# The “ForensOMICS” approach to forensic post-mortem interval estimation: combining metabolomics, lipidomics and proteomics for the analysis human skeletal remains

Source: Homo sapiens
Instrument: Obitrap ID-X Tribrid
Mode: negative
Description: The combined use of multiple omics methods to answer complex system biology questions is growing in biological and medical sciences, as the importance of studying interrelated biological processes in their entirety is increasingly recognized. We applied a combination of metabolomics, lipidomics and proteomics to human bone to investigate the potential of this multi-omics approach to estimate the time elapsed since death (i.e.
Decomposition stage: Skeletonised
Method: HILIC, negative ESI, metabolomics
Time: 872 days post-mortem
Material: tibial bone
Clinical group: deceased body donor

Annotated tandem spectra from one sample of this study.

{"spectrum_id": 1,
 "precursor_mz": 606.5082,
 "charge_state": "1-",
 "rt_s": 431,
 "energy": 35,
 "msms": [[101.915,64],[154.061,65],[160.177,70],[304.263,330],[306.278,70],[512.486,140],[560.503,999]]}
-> The ion is C37H68NO5-.
Assigned peaks: 304.263 C20H34NO-; 306.278 C20H36NO-; 512.486 C35H62NO-; 560.503 C36H66NO3-

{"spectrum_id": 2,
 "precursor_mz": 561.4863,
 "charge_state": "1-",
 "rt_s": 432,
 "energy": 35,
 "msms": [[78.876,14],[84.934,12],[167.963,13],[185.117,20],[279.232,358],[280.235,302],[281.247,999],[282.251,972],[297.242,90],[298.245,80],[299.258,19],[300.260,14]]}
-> The ion is C36H65O4-. Class: Fatty Acyls.
Assigned peaks: 279.232 C18H31O2-; 281.247 C18H33O2-; 297.242 C18H33O3-

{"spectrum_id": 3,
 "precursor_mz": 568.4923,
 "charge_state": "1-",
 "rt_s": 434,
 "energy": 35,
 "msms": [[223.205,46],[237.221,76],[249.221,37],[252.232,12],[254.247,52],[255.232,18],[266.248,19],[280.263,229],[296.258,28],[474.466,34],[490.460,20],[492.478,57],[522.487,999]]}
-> The ion is C34H66NO5-. Class: Sphingolipids.
Assigned peaks: 223.205 C15H27O-; 237.221 C16H29O-; 254.247 C16H32NO-; 280.263 C18H34NO-; 492.478 C32H62NO2-; 522.487 C33H64NO3-

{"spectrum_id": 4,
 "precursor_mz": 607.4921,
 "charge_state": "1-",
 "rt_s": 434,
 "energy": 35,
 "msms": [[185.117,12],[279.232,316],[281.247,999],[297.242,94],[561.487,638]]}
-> The ion is C37H67O6-. Class: Fatty Acyls.
Assigned peaks: 279.232 C18H31O2-; 281.247 C18H33O2-; 297.242 C18H33O3-; 561.487 C36H65O4-

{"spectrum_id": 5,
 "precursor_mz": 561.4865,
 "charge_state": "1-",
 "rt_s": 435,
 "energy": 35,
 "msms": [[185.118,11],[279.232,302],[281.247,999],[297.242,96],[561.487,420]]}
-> The ion is C36H65O4-. Class: Fatty Acyls.
Assigned peaks: 279.232 C18H31O2-; 281.247 C18H33O2-; 297.242 C18H33O3-; 561.487 precursor

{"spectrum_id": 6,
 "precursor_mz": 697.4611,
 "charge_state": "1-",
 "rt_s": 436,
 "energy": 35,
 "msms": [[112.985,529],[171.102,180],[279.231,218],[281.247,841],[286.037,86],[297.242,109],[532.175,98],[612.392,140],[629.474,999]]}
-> Not annotated.

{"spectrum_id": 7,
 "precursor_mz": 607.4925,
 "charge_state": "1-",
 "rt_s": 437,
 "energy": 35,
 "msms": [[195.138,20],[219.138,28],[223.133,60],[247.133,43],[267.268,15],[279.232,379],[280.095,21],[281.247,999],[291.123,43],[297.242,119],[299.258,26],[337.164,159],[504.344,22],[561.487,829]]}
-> The ion is C37H67O6-. Class: Fatty Acyls.
Assigned peaks: 223.133 C13H19O3-; 247.133 C15H19O3-; 279.232 C18H31O2-; 281.247 C18H33O2-; 297.242 C18H33O3-; 561.487 C36H65O4-

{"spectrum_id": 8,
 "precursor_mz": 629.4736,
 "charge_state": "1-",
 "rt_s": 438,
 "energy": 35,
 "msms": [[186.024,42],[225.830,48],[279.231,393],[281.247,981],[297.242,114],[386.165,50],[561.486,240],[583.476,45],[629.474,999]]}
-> The ion is C37H66NaO6-. This ion alone may not settle the call.

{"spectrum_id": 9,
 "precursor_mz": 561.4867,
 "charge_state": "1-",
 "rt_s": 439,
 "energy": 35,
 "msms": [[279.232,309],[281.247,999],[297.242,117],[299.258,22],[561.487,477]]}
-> The ion is C36H65O4-. Class: Fatty Acyls.
Assigned peaks: 279.232 C18H31O2-; 281.247 C18H33O2-; 297.242 C18H33O3-; 561.487 precursor

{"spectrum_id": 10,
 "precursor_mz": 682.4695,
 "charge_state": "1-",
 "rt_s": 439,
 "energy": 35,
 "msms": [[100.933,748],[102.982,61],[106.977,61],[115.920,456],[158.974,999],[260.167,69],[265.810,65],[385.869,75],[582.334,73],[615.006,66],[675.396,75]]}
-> Unassigned.

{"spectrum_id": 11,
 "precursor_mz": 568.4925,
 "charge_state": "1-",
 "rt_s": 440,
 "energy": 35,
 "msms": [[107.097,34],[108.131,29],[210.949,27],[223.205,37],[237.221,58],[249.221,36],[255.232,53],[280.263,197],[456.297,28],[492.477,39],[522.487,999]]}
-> The ion is C34H66NO5-. Class: Sphingolipids.
Assigned peaks: 237.221 C16H29O-; 255.232 C16H31O2-; 280.263 C18H34NO-; 522.487 C33H64NO3-

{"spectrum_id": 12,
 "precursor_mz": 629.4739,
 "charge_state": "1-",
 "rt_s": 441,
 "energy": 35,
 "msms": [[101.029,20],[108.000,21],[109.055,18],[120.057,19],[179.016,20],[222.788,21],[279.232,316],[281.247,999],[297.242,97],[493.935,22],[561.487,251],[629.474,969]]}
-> The ion is C37H66NaO6-. This ion alone may not settle the call.

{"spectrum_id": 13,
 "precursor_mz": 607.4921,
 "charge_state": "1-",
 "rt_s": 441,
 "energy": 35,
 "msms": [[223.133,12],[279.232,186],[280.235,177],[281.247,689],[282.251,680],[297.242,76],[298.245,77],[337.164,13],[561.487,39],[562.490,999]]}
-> The ion is C37H67O6-. Class: Fatty Acyls.
Assigned peaks: 279.232 C18H31O2-; 281.247 C18H33O2-; 297.242 C18H33O3-

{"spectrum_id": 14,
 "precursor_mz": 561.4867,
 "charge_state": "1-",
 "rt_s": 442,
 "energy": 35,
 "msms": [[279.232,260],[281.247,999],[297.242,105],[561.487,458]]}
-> The ion is C36H65O4-. Class: Fatty Acyls.
Assigned peaks: 279.232 C18H31O2-; 281.247 C18H33O2-; 297.242 C18H33O3-; 561.487 precursor

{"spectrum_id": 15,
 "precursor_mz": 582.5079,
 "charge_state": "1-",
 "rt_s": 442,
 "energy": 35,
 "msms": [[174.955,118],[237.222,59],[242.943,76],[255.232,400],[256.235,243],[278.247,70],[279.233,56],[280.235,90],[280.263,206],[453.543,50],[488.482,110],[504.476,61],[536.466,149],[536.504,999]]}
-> The ion is C35H68NO5-. Class: Sphingolipids.
Assigned peaks: 237.222 C16H29O-; 255.232 C16H31O2-; 278.247 C18H32NO-; 279.233 C18H31O2-; 280.263 C18H34NO-; 488.482 C33H62NO-; 504.476 C33H62NO2-; 536.466 C33H62NO4-; 536.504 C34H66NO3-

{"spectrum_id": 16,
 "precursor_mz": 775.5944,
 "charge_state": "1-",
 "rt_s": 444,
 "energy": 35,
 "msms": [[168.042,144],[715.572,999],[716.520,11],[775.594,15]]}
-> [M+HCOO]- of SM 36:1;O2, C41H83N2O6P.
Assigned peaks: 168.042 C4H11NO4P-; 715.572 C40H80N2O6P-; 775.594 precursor

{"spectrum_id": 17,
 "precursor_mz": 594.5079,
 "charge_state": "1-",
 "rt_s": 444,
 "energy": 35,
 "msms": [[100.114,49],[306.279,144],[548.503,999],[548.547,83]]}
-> The ion is C36H68NO5-.
Assigned peaks: 100.114 C6H14N-; 306.279 C20H36NO-; 548.503 C35H66NO3-

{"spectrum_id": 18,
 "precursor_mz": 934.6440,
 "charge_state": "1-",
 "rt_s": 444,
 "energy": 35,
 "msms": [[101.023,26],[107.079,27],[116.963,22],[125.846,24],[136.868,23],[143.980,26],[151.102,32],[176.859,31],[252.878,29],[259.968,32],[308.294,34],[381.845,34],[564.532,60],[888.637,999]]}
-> The ion is C49H92NO15-. Class: Sphingolipids.
Assigned peaks: 564.532 C36H70NO3-; 888.637 C48H90NO13-

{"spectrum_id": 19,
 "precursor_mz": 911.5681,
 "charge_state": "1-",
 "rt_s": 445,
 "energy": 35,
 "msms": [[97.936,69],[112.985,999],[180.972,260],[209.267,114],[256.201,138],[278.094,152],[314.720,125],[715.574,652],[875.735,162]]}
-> Unknown.

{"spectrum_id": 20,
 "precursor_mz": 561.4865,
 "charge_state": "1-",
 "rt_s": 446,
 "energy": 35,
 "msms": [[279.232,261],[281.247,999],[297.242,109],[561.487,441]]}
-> The ion is C36H65O4-. Class: Fatty Acyls.
Assigned peaks: 279.232 C18H31O2-; 281.247 C18H33O2-; 297.242 C18H33O3-; 561.487 precursor

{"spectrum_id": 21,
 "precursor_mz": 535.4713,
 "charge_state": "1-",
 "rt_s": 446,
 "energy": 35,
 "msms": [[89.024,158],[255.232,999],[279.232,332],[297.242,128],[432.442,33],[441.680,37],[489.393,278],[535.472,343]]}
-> The ion is C34H63O4-. Class: Fatty Acyls.
Assigned peaks: 89.024 C3H5O3-; 255.232 C16H31O2-; 279.232 C18H31O2-; 297.242 C18H33O3-; 535.472 precursor

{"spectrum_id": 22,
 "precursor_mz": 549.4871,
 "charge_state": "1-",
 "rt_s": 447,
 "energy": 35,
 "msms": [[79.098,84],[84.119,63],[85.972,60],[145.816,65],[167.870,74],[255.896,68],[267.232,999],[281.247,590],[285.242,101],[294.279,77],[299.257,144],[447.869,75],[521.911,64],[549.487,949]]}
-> The ion is C35H65O4-. Class: Fatty Acyls.
Assigned peaks: 267.232 C17H31O2-; 281.247 C18H33O2-; 285.242 C17H33O3-; 299.257 C18H35O3-; 549.487 precursor

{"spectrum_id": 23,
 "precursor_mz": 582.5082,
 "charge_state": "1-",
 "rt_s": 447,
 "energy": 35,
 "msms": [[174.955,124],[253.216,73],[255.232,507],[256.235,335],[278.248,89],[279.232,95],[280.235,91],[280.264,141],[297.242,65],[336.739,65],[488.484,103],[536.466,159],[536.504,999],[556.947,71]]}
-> The ion is C35H68NO5-. Class: Sphingolipids.
Assigned peaks: 253.216 C16H29O2-; 255.232 C16H31O2-; 278.248 C18H32NO-; 279.232 C18H31O2-; 280.264 C18H34NO-; 297.242 C18H33O3-; 488.484 C33H62NO-; 536.466 C33H62NO4-; 536.504 C34H66NO3-

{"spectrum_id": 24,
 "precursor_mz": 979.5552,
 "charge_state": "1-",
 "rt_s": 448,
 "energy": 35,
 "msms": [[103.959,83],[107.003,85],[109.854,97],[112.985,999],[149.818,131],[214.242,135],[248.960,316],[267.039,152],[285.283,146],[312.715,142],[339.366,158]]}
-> No annotation.

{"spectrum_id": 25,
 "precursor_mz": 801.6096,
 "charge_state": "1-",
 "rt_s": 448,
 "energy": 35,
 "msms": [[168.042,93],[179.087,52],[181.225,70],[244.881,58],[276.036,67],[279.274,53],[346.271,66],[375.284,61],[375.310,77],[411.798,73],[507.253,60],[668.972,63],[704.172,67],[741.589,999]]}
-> Lipid: SM 38:2;O2 (C43H85N2O6P, [M+HCOO]-).
Assigned peaks: 168.042 C4H11NO4P-; 179.087 C14H11-; 741.589 C42H82N2O6P-

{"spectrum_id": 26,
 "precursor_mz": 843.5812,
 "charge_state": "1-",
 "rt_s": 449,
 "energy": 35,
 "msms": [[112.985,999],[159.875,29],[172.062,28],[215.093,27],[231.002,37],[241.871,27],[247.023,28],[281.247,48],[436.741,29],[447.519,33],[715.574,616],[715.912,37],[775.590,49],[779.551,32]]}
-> The ion is C43H85N2NaO10P-. This ion alone may not settle the call.
Assigned peaks: 112.985 C2H2NaO4-

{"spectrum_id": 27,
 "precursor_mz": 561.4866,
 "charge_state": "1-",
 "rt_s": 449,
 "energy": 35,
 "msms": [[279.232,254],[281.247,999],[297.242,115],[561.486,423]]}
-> The ion is C36H65O4-. Class: Fatty Acyls.
Assigned peaks: 279.232 C18H31O2-; 281.247 C18H33O2-; 297.242 C18H33O3-; 561.486 precursor

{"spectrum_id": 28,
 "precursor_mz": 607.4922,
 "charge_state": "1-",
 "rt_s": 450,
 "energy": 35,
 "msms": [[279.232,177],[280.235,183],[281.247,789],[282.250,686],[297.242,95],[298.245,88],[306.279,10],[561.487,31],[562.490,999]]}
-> The ion is C37H67O6-. Class: Fatty Acyls.
Assigned peaks: 279.232 C18H31O2-; 281.247 C18H33O2-; 297.242 C18H33O3-

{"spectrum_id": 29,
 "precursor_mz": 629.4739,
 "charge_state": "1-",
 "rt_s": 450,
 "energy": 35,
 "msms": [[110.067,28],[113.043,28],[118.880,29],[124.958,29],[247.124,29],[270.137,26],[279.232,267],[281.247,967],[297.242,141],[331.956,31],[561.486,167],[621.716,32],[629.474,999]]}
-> The ion is C37H66NaO6-. This ion alone may not settle the call.

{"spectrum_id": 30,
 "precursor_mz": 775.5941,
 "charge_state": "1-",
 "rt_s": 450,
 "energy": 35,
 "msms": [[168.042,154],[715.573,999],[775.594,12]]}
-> [M+HCOO]- of SM 36:1;O2, C41H83N2O6P.
Assigned peaks: 168.042 C4H11NO4P-; 715.573 C40H80N2O6P-; 775.594 precursor

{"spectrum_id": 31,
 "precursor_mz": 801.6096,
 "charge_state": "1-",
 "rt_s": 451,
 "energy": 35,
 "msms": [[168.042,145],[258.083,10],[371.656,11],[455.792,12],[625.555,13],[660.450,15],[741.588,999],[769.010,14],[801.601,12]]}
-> Fragments are those of a sphingomyelin. Mass fits SM 38:2;O2, C43H85N2O6P, as [M+HCOO]-.
Assigned peaks: 168.042 C4H11NO4P-; 741.588 C42H82N2O6P-; 801.601 precursor

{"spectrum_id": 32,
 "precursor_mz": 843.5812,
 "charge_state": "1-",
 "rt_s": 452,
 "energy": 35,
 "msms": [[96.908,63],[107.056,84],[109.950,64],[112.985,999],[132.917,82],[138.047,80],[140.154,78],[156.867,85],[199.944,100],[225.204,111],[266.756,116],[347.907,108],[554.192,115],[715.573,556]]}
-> The ion is C43H85N2NaO10P-. This ion alone may not settle the call.
Assigned peaks: 112.985 C2H2NaO4-

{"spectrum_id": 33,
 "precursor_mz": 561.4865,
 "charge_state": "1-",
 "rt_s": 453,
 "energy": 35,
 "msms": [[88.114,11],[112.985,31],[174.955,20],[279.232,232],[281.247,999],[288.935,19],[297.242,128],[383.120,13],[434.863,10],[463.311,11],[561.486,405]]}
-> The ion is C36H65O4-. Class: Fatty Acyls.
Assigned peaks: 279.232 C18H31O2-; 281.247 C18H33O2-; 297.242 C18H33O3-; 561.486 precursor
